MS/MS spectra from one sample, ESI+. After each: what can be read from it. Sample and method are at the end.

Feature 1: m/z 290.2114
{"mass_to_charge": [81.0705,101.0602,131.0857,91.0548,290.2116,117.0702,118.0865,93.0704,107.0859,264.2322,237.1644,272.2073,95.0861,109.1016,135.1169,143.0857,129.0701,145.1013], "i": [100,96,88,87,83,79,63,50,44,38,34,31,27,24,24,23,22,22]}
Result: Ion formula C18H28NO2+; adduct and structure open. (p = 0.99). RT = 6.9 min.
Fragment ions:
  81.0705: C6H9+
  91.0548: C7H7+ loss of C11H21NO2
  93.0704: C7H9+ loss of C11H19NO2
  95.0861: C7H11+ loss of C11H17NO2
  101.0602: C5H9O2+ loss of C13H19N
  107.0859: C8H11+ loss of C10H17NO2
  109.1016: C8H13+ loss of C10H15NO2
  117.0702: C9H9+ loss of C9H19NO2
  118.0865: C5H12NO2+ loss of C13H16
  129.0701: C10H9+ loss of C8H19NO2
  131.0857: C10H11+ loss of C8H17NO2
  135.1169: C10H15+ loss of C8H13NO2
  143.0857: C11H11+ loss of C7H17NO2
  237.1644: C18H21+ loss of 2 H2O + NH3
  290.2116: precursor

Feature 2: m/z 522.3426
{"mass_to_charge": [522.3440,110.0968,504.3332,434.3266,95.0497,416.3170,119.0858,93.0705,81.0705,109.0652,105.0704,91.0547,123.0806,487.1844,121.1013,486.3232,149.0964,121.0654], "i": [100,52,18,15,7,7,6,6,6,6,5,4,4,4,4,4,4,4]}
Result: Ion formula C29H48NO7+; adduct and structure open. (p = 0.99). RT = 7.0 min.
Fragment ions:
  81.0705: C6H9+
  91.0547: C7H7+
  93.0705: C7H9+
  95.0497: C6H7O+
  105.0704: C8H9+
  109.0652: C7H9O+
  110.0968: C7H12N+
  119.0858: C9H11+
  121.0654: C8H9O+
  121.1013: C9H13+
  123.0806: C8H11O+
  149.0964: C10H13O+
  416.3170: C26H42NO3+ loss of C3H6O4
  434.3266: C26H44NO4+ loss of C3H4O3
  486.3232: C29H44NO5+ loss of 2 H2O
  504.3332: C29H46NO6+ loss of H2O
  522.3440: precursor

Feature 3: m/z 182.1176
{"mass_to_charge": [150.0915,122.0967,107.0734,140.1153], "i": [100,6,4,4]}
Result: C10H16NO2+; most likely C10H15NO2 as [M+H]+. No structure assigned. Class: Pyridines and derivatives. (p = 0.92). RT = 7.0 min.
Fragment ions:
  122.0967: C8H12N+ loss of C2H4O2
  150.0915: C9H12NO+ loss of CH4O

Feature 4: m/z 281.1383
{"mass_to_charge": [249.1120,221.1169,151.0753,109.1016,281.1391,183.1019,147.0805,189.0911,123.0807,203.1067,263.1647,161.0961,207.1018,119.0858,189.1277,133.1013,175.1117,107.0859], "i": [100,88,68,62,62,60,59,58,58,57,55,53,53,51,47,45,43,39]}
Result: Ion formula C15H21O5+; adduct and structure open. (p = 0.99). RT = 7.1 min.
Fragment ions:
  107.0859: C8H11+ loss of C7H10O5
  109.1016: C8H13+ loss of C7H8O5
  119.0858: C9H11+ loss of C6H10O5
  123.0807: C8H11O+ loss of C7H10O4
  147.0805: C10H11O+ loss of C5H10O4
  151.0753: C9H11O2+ loss of C6H10O3
  161.0961: C11H13O+ loss of C4H8O4
  175.1117: C12H15O+ loss of C3H6O4
  183.1019: C10H15O3+ loss of C5H6O2
  189.0911: C12H13O2+ loss of C3H8O3
  189.1277: C13H17O+ loss of C2H4O4
  203.1067: C13H15O2+ loss of C2H6O3
  207.1018: C12H15O3+ loss of C3H6O2
  249.1120: C14H17O4+ loss of CH4O
  281.1391: precursor

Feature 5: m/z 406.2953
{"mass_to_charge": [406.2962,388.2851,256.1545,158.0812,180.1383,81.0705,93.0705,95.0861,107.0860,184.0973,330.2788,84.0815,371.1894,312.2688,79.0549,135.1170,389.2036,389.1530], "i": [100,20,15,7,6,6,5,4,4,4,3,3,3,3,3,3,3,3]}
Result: Ion formula C24H40NO4+; adduct and structure open. (p = 1.00). RT = 7.2 min.
Fragment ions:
  79.0549: C6H7+
  81.0705: C6H9+
  84.0815: C5H10N+
  93.0705: C7H9+
  95.0861: C7H11+
  107.0860: C8H11+
  135.1170: C10H15+
  158.0812: C7H12NO3+
  180.1383: C11H18NO+
  184.0973: C9H14NO3+
  256.1545: C13H22NO4+ loss of C11H18
  312.2688: C22H34N+ loss of C2H6O4
  388.2851: C24H38NO3+ loss of H2O
  406.2962: precursor

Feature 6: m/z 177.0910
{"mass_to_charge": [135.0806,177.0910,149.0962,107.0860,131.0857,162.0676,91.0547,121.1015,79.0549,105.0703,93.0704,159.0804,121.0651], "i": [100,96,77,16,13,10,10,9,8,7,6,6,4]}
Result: Ion formula C11H13O2+; adduct and structure open. (p = 1.00). RT = 7.5 min.
Fragment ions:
  79.0549: C6H7+ loss of C5H6O2
  91.0547: C7H7+ loss of C4H6O2
  93.0704: C7H9+ loss of C4H4O2
  105.0703: C8H9+ loss of C3H4O2
  107.0860: C8H11+ loss of C3H2O2
  121.1015: C9H13+ loss of C2O2
  131.0857: C10H11+ loss of CH2O2
  135.0806: C9H11O+ loss of C2H2O
  149.0962: C10H13O+ loss of CO
  159.0804: C11H11O+ loss of H2O
  177.0910: precursor

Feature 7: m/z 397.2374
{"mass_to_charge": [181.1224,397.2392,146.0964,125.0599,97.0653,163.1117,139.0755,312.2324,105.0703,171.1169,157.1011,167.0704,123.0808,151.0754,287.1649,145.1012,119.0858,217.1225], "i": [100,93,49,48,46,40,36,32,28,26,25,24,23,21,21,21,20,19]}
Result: Ion formula C25H33O4+; adduct and structure open. (p = 0.95). RT = 7.6 min.
Fragment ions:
  97.0653: C6H9O+
  105.0703: C8H9+
  119.0858: C9H11+
  123.0808: C8H11O+
  125.0599: C7H9O2+
  139.0755: C8H11O2+
  151.0754: C9H11O2+
  157.1011: C12H13+
  163.1117: C11H15O+
  167.0704: C9H11O3+
  171.1169: C13H15+
  181.1224: C11H17O2+
  217.1225: C14H17O2+ loss of C11H16O2
  287.1649: C18H23O3+ loss of C7H10O
  397.2392: precursor

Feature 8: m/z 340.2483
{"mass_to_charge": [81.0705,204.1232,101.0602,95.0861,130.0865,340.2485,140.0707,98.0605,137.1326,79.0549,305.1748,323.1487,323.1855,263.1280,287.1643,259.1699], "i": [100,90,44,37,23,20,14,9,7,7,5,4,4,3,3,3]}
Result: C19H34NO4+; most likely C19H33NO4 as [M+H]+. No structure assigned. (p = 0.95). RT = 7.7 min.
Fragment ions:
  79.0549: C6H7+
  81.0705: C6H9+
  95.0861: C7H11+
  98.0605: C5H8NO+
  101.0602: C5H9O2+
  130.0865: C6H12NO2+
  137.1326: C10H17+
  140.0707: C7H10NO2+
  204.1232: C9H18NO4+ loss of C10H16
  340.2485: precursor

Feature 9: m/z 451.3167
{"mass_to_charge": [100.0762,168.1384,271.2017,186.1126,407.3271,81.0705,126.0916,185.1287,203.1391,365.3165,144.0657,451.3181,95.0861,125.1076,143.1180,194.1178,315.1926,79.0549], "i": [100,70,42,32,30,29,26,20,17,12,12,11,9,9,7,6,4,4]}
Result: C25H43N2O5+; most likely C25H42N2O5 as [M+H]+. No structure assigned. (p = 0.87). RT = 7.7 min.
Fragment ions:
  81.0705: C6H9+
  95.0861: C7H11+
  100.0762: C5H10NO+
  125.1076: C7H13N2+
  126.0916: C7H12NO+
  143.1180: C7H15N2O+
  144.0657: C6H10NO3+
  168.1384: C10H18NO+
  185.1287: C9H17N2O2+
  186.1126: C9H16NO3+
  194.1178: C11H16NO2+
  203.1391: C9H19N2O3+
  271.2017: C14H27N2O3+ loss of C11H16O2
  365.3165: C22H41N2O2+ loss of C3H2O3
  407.3271: C24H43N2O3+ loss of CO2
  451.3181: precursor

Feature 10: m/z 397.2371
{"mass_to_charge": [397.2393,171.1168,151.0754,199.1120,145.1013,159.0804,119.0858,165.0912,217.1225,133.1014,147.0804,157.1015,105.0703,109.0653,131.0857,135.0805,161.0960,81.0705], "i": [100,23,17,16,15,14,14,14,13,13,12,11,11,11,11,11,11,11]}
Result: Ion formula C25H33O4+; adduct and structure open. Class: Prenol lipids. (p = 1.00). RT = 8.0 min.
Fragment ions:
  81.0705: C6H9+
  105.0703: C8H9+
  109.0653: C7H9O+
  119.0858: C9H11+
  131.0857: C10H11+
  135.0805: C9H11O+
  147.0804: C10H11O+
  151.0754: C9H11O2+
  157.1015: C12H13+
  159.0804: C11H11O+
  161.0960: C11H13O+
  165.0912: C10H13O2+
  171.1168: C13H15+
  199.1120: C14H15O+ loss of C11H18O3
  217.1225: C14H17O2+ loss of C11H16O2
  397.2393: precursor

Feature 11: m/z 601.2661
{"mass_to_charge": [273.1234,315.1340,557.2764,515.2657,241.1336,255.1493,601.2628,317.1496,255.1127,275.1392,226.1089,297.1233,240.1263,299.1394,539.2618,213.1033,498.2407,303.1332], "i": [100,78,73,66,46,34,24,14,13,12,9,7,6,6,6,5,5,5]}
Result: C33H37N4O7+; most likely C33H36N4O7 as [M+H]+. No structure assigned. Class: Tetrapyrroles and derivatives. (p = 0.98). RT = 8.2 min.
Fragment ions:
  213.1033: C13H13N2O+
  226.1089: C11H16NO4+
  241.1336: C15H17N2O+
  255.1127: C15H15N2O2+
  255.1493: C16H19N2O+
  273.1234: C15H17N2O3+
  275.1392: C15H19N2O3+
  297.1233: C17H17N2O3+
  299.1394: C17H19N2O3+
  315.1340: C17H19N2O4+
  317.1496: C17H21N2O4+
  498.2407: C30H32N3O4+ loss of C3H5NO3
  515.2657: C30H35N4O4+ loss of C3H2O3
  557.2764: C32H37N4O5+ loss of CO2
  601.2628: precursor

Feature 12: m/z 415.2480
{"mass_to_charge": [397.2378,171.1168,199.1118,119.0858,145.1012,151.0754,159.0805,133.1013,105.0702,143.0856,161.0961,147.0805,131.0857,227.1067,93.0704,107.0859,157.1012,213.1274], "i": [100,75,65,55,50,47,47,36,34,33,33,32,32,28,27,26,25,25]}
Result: Ion formula C25H35O5+; adduct and structure open. (p = 1.00). RT = 8.3 min.
Fragment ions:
  93.0704: C7H9+
  105.0702: C8H9+
  107.0859: C8H11+
  119.0858: C9H11+
  131.0857: C10H11+
  143.0856: C11H11+
  147.0805: C10H11O+
  151.0754: C9H11O2+
  157.1012: C12H13+
  159.0805: C11H11O+
  161.0961: C11H13O+
  171.1168: C13H15+
  199.1118: C14H15O+
  213.1274: C15H17O+
  227.1067: C15H15O2+ loss of C10H20O3
  397.2378: C25H33O4+ loss of H2O

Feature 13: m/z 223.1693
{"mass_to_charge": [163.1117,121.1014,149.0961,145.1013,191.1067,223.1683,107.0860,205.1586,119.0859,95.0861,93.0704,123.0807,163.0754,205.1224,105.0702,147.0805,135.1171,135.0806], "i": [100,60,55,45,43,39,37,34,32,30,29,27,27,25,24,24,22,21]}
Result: C14H23O2+; most likely C14H22O2 as [M+H]+. No structure assigned. (p = 0.80). RT = 8.4 min.
Fragment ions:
  93.0704: C7H9+ loss of C7H14O2
  95.0861: C7H11+ loss of C7H12O2
  105.0702: C8H9+ loss of C6H14O2
  107.0860: C8H11+ loss of C6H12O2
  119.0859: C9H11+ loss of C5H12O2
  121.1014: C9H13+ loss of C5H10O2
  123.0807: C8H11O+ loss of C6H12O
  135.0806: C9H11O+ loss of C5H12O
  135.1171: C10H15+ loss of C4H8O2
  149.0961: C10H13O+ loss of C4H10O
  163.1117: C11H15O+ loss of C3H8O
  205.1586: C14H21O+ loss of H2O
  223.1683: precursor

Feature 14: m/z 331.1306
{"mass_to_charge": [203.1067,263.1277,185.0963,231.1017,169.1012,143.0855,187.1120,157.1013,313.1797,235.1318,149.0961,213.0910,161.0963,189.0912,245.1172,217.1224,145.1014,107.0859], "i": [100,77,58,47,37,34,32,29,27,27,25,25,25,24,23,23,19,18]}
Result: Ion formula C17H24KO4+; adduct and structure open. Another ion of the same compound would help confirm this. (p = 0.92). RT = 8.4 min.
Fragment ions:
  107.0859: C8H11+
  143.0855: C11H11+ loss of C6H13KO4
  149.0961: C10H13O+ loss of C7H11KO3
  157.1013: C12H13+ loss of C5H11KO4
  161.0963: C11H13O+ loss of C6H11KO3
  169.1012: C13H13+ loss of C4H11KO4
  185.0963: C13H13O+ loss of C4H11KO3
  187.1120: C13H15O+ loss of C4H9KO3
  189.0912: C12H13O2+ loss of C5H11KO2
  203.1067: C13H15O2+ loss of C4H9KO2
  213.0910: C14H13O2+ loss of C3H11KO2
  217.1224: C14H17O2+ loss of C3H7KO2
  231.1017: C14H15O3+ loss of C3H9KO
  245.1172: C15H17O3+ loss of C2H7KO
  263.1277: C15H19O4+ loss of C2H5K

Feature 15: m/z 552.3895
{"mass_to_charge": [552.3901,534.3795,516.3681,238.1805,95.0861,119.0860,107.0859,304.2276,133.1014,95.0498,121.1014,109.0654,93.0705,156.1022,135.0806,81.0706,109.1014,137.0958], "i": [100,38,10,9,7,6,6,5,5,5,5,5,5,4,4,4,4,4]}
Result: Ion formula C31H54NO7+; adduct and structure open. (p = 0.99). RT = 8.7 min.
Fragment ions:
  81.0706: C6H9+
  93.0705: C7H9+
  95.0498: C6H7O+
  95.0861: C7H11+
  107.0859: C8H11+
  109.0654: C7H9O+
  109.1014: C8H13+
  119.0860: C9H11+
  121.1014: C9H13+
  135.0806: C9H11O+
  137.0958: C9H13O+
  156.1022: C8H14NO2+
  238.1805: C14H24NO2+
  304.2276: C19H30NO2+
  516.3681: C31H50NO5+ loss of 2 H2O
  534.3795: C31H52NO6+ loss of H2O
  552.3901: precursor

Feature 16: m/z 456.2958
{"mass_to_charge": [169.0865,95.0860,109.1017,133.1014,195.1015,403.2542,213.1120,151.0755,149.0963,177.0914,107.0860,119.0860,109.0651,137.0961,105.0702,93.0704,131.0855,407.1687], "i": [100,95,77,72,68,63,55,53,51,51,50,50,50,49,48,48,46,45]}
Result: C24H42NO7+; most likely C24H38O7 as [M+NH4]+. No structure assigned. (p = 0.94). RT = 8.8 min.
Fragment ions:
  93.0704: C7H9+
  95.0860: C7H11+
  105.0702: C8H9+
  107.0860: C8H11+
  109.0651: C7H9O+
  109.1017: C8H13+
  119.0860: C9H11+
  131.0855: C10H11+
  137.0961: C9H13O+
  149.0963: C10H13O+
  151.0755: C9H11O2+
  169.0865: C9H13O3+
  177.0914: C11H13O2+
  195.1015: C11H15O3+
  213.1120: C11H17O4+

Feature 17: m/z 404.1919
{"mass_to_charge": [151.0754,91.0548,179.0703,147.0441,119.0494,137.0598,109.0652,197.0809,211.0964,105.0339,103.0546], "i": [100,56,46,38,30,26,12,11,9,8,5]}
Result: Level 3: related to the [M+NH4]+ ion of a known compound, COc1c(CCC(=O)O)cccc1OC1OC(CO)C(O)C(O)C1O, with +C2H4 (+28.0313 Da). So [M+NH4]+ of C18H26O9. The link is tentative. RT = 8.9 min.
Fragment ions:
  91.0548: C7H7+
  103.0546: C8H7+
  109.0652: C7H9O+
  119.0494: C8H7O+
  137.0598: C8H9O2+
  151.0754: C9H11O2+
  179.0703: C10H11O3+
  197.0809: C10H13O4+

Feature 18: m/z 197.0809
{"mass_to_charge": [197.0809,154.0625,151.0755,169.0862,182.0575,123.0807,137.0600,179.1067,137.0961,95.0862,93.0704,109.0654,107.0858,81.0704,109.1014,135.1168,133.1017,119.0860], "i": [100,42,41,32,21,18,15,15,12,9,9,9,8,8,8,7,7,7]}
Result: C10H13O4+; most likely C10H12O4 as [M+H]+. No structure assigned. (p = 0.93). RT = 8.9 min.
Ranked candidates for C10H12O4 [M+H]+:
  2,6-dimethoxy-3,5-dimethylcyclohexa-2,5-diene-1,4-dione, COC1=C(C)C(=O)C(C)=C(OC)C1=O: 7%
  Aurantiogliocladin, COC1=C(OC)C(=O)C(C)=C(C)C1=O: 5%
  4,5-dimethoxy-3,6-dimethylcyclohexa-3,5-diene-1,2-dione, COC1=C(C)C(=O)C(=O)C(C)=C1OC: 4%
  other: 84%
Fragment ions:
  81.0704: C6H9+ loss of C4H4O4
  93.0704: C7H9+ loss of C3H4O4
  95.0862: C7H11+ loss of C3H2O4
  107.0858: C8H11+ loss of C2H2O4
  109.0654: C7H9O+ loss of C3H4O3
  109.1014: C8H13+ loss of C2O4
  119.0860: C9H11+ loss of CH2O4
  123.0807: C8H11O+ loss of C2H2O3
  137.0600: C8H9O2+ loss of C2H4O2
  151.0755: C9H11O2+ loss of CH2O2
  154.0625: C8H10O3+•
  169.0862: C9H13O3+ loss of CO
  182.0575: C9H10O4+•
  197.0809: precursor

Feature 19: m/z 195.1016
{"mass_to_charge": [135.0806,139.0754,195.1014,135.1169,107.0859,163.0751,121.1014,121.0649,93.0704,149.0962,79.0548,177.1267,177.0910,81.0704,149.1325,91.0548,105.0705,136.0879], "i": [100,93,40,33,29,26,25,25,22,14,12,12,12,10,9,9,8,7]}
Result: Ion formula C11H15O3+; adduct and structure open. (p = 1.00). RT = 9.0 min.
Fragment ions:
  79.0548: C6H7+ loss of C5H8O3
  81.0704: C6H9+ loss of C5H6O3
  91.0548: C7H7+ loss of C4H8O3
  93.0704: C7H9+ loss of C4H6O3
  105.0705: C8H9+ loss of C3H6O3
  107.0859: C8H11+ loss of C3H4O3
  121.0649: C8H9O+ loss of C3H6O2
  121.1014: C9H13+ loss of C2H2O3
  135.0806: C9H11O+ loss of C2H4O2
  139.0754: C8H11O2+ loss of C3H4O
  149.0962: C10H13O+ loss of CH2O2
  163.0751: C10H11O2+ loss of CH4O
  177.0910: C11H13O2+ loss of H2O
  195.1014: precursor

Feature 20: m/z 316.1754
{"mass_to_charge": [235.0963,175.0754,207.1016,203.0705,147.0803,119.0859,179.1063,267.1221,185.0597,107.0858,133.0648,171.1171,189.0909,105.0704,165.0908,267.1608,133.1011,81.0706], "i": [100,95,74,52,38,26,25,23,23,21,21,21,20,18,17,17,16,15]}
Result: C15H26NO6+; most likely C15H22O6 as [M+NH4]+. No structure assigned. (p = 0.94). RT = 9.0 min.
Fragment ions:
  81.0706: C6H9+
  105.0704: C8H9+
  107.0858: C8H11+
  119.0859: C9H11+ loss of C6H15NO6
  133.0648: C9H9O+ loss of C6H17NO5
  147.0803: C10H11O+ loss of C5H15NO5
  165.0908: C10H13O2+ loss of C5H13NO4
  171.1171: C13H15+ loss of C2H11NO6
  179.1063: C11H15O2+ loss of C4H11NO4
  185.0597: C12H9O2+ loss of C3H17NO4
  189.0909: C12H13O2+ loss of C3H13NO4
  203.0705: C12H11O3+ loss of C3H15NO3
  207.1016: C12H15O3+ loss of C3H11NO3
  235.0963: C13H15O4+ loss of C2H11NO2

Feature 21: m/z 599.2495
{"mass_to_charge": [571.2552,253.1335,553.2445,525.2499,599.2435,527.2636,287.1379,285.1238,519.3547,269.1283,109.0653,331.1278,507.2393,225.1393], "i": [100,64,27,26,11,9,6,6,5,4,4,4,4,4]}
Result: Ion formula C33H35N4O7+; adduct and structure open. Class: Tetrapyrroles and derivatives. (p = 0.97). RT = 9.0 min.
Fragment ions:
  109.0653: C7H9O+
  253.1335: C16H17N2O+
  285.1238: C16H17N2O3+
  525.2499: C31H33N4O4+ loss of C2H2O3
  553.2445: C32H33N4O5+ loss of CH2O2
  571.2552: C32H35N4O6+ loss of CO

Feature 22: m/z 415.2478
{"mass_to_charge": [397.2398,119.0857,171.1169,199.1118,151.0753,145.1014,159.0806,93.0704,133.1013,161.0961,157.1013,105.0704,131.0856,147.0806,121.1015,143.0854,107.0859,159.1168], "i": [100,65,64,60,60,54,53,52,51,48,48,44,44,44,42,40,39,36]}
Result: Ion formula C25H35O5+; adduct and structure open. (p = 1.00). RT = 9.0 min.
Fragment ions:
  93.0704: C7H9+
  105.0704: C8H9+
  107.0859: C8H11+
  119.0857: C9H11+
  121.1015: C9H13+
  131.0856: C10H11+
  143.0854: C11H11+
  147.0806: C10H11O+
  151.0753: C9H11O2+
  157.1013: C12H13+
  159.0806: C11H11O+
  159.1168: C12H15+
  161.0961: C11H13O+
  171.1169: C13H15+
  199.1118: C14H15O+
  397.2398: C25H33O4+ loss of H2O

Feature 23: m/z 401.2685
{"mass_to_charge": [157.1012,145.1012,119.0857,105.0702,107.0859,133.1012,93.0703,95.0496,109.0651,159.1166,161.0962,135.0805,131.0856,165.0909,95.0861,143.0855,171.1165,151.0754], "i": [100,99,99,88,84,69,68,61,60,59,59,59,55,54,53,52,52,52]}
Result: Level 3: related to the [M+H-H2O]+ ion of terpestacin, CC1=CCC2(C)C(=O)C(O)=C(C(C)CO)C2CC=C(C)C(O)CCC(C)=CCC1, with +O (+15.9949 Da). Ion formula C25H37O4+. Treat the relationship as a lead only. RT = 9.1 min.
Fragment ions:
  93.0703: C7H9+
  95.0496: C6H7O+
  95.0861: C7H11+
  105.0702: C8H9+
  107.0859: C8H11+
  109.0651: C7H9O+
  119.0857: C9H11+
  131.0856: C10H11+
  135.0805: C9H11O+
  143.0855: C11H11+
  151.0754: C9H11O2+
  157.1012: C12H13+
  159.1166: C12H15+
  161.0962: C11H13O+
  165.0909: C10H13O2+
  171.1165: C13H15+

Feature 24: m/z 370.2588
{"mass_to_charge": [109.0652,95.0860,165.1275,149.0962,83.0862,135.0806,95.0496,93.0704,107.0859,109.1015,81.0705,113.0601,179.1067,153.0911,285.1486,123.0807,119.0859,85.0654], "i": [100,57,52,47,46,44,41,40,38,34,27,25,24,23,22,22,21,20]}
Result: Ion formula C20H36NO5+; adduct and structure open. (p = 1.00). RT = 9.1 min.
Fragment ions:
  81.0705: C6H9+
  83.0862: C6H11+
  85.0654: C5H9O+
  93.0704: C7H9+
  95.0496: C6H7O+
  95.0860: C7H11+
  107.0859: C8H11+
  109.0652: C7H9O+
  109.1015: C8H13+
  113.0601: C6H9O2+
  119.0859: C9H11+
  123.0807: C8H11O+
  135.0806: C9H11O+
  149.0962: C10H13O+
  153.0911: C9H13O2+
  165.1275: C11H17O+
  179.1067: C11H15O2+ loss of C9H21NO3

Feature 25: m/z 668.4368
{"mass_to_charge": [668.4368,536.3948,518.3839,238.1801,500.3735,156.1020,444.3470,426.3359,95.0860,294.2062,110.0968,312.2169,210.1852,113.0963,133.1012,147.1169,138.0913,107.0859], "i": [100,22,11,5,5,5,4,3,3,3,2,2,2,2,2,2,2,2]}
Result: Tentative composition C36H62NO10+. (p = 0.75). RT = 9.1 min.
Fragment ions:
  95.0860: C7H11+
  107.0859: C8H11+
  110.0968: C7H12N+
  113.0963: C7H13O+
  138.0913: C8H12NO+
  147.1169: C11H15+
  156.1020: C8H14NO2+
  210.1852: C13H24NO+
  238.1801: C14H24NO2+
  312.2169: C17H30NO4+
  444.3470: C28H46NO3+
  500.3735: C31H50NO4+ loss of C5H12O6
  536.3948: C31H54NO6+ loss of C5H8O4
  668.4368: precursor

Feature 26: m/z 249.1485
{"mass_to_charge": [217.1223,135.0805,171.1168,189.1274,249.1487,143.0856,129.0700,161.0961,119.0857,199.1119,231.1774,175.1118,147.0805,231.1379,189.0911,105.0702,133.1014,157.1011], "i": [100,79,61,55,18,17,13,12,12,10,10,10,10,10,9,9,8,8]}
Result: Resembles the [M+H]+ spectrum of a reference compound (CC1C(=O)OC2C1CCC1(C)C(=O)C(=O)C(O)C(C)C21, m/z 281.1384); the precursor differs by -O2. Formula C15H20O3, [M+H]+. The scaffold is a hypothesis. RT = 9.2 min.
Fragment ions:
  105.0702: C8H9+ loss of C7H12O3
  119.0857: C9H11+ loss of C6H10O3
  129.0700: C10H9+ loss of C5H12O3
  135.0805: C9H11O+ loss of C6H10O2
  143.0856: C11H11+ loss of C4H10O3
  147.0805: C10H11O+ loss of C5H10O2
  157.1011: C12H13+ loss of C3H8O3
  161.0961: C11H13O+ loss of C4H8O2
  171.1168: C13H15+ loss of C2H6O3
  175.1118: C12H15O+ loss of C3H6O2
  189.0911: C12H13O2+ loss of C3H8O
  189.1274: C13H17O+ loss of C2H4O2
  199.1119: C14H15O+ loss of CH6O2
  217.1223: C14H17O2+ loss of CH4O
  231.1379: C15H19O2+ loss of H2O
  249.1487: precursor

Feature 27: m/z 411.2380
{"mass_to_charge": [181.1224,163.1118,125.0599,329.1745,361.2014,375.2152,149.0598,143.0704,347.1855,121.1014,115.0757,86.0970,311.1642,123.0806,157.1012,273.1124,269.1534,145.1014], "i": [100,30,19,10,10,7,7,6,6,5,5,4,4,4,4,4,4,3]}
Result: C22H35O7+; most likely C22H34O7 as [M+H]+. No structure assigned. (p = 0.91). RT = 9.2 min.
Fragment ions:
  115.0757: C6H11O2+
  121.1014: C9H13+
  125.0599: C7H9O2+
  143.0704: C7H11O3+
  149.0598: C9H9O2+
  163.1118: C11H15O+
  181.1224: C11H17O2+
  311.1642: C20H23O3+ loss of C2H12O4
  347.1855: C20H27O5+ loss of C2H8O2
  361.2014: C21H29O5+ loss of CH6O2

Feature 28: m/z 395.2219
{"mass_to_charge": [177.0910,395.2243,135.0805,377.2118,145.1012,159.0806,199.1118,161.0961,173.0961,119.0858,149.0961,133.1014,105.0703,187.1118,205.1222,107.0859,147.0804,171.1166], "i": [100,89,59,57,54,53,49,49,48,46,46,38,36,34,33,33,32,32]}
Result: Ion formula C25H31O4+; adduct and structure open. (p = 1.00). RT = 9.3 min.
Fragment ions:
  105.0703: C8H9+
  107.0859: C8H11+
  119.0858: C9H11+
  135.0805: C9H11O+
  147.0804: C10H11O+
  149.0961: C10H13O+
  159.0806: C11H11O+
  161.0961: C11H13O+
  171.1166: C13H15+
  173.0961: C12H13O+
  177.0910: C11H13O2+
  187.1118: C13H15O+
  199.1118: C14H15O+ loss of C11H16O3
  205.1222: C13H17O2+ loss of C12H14O2
  377.2118: C25H29O3+ loss of H2O
  395.2243: precursor

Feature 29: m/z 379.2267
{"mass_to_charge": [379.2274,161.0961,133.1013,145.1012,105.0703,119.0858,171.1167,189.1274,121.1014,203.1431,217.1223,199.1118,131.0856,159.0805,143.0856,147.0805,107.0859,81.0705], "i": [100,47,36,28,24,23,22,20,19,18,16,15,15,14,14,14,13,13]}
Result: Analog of 4-Androsten-11beta-ol-3,17-dione (CC12CC(O)C3C(CCC4=CC(=O)CCC43C)C1CCC2=O); mass difference +76.0313, +C6H4. Ion C25H31O3+, neutral C25H30O3. The formula is firmer than the structure. RT = 9.4 min.
Fragment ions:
  81.0705: C6H9+
  105.0703: C8H9+
  107.0859: C8H11+
  119.0858: C9H11+
  121.1014: C9H13+
  131.0856: C10H11+
  143.0856: C11H11+
  147.0805: C10H11O+
  159.0805: C11H11O+
  161.0961: C11H13O+
  171.1167: C13H15+
  189.1274: C13H17O+ loss of C12H14O2
  199.1118: C14H15O+ loss of C11H16O2
  379.2274: precursor

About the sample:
Source given for the study: environmental samples
Instrument: Q Exactive
Preparation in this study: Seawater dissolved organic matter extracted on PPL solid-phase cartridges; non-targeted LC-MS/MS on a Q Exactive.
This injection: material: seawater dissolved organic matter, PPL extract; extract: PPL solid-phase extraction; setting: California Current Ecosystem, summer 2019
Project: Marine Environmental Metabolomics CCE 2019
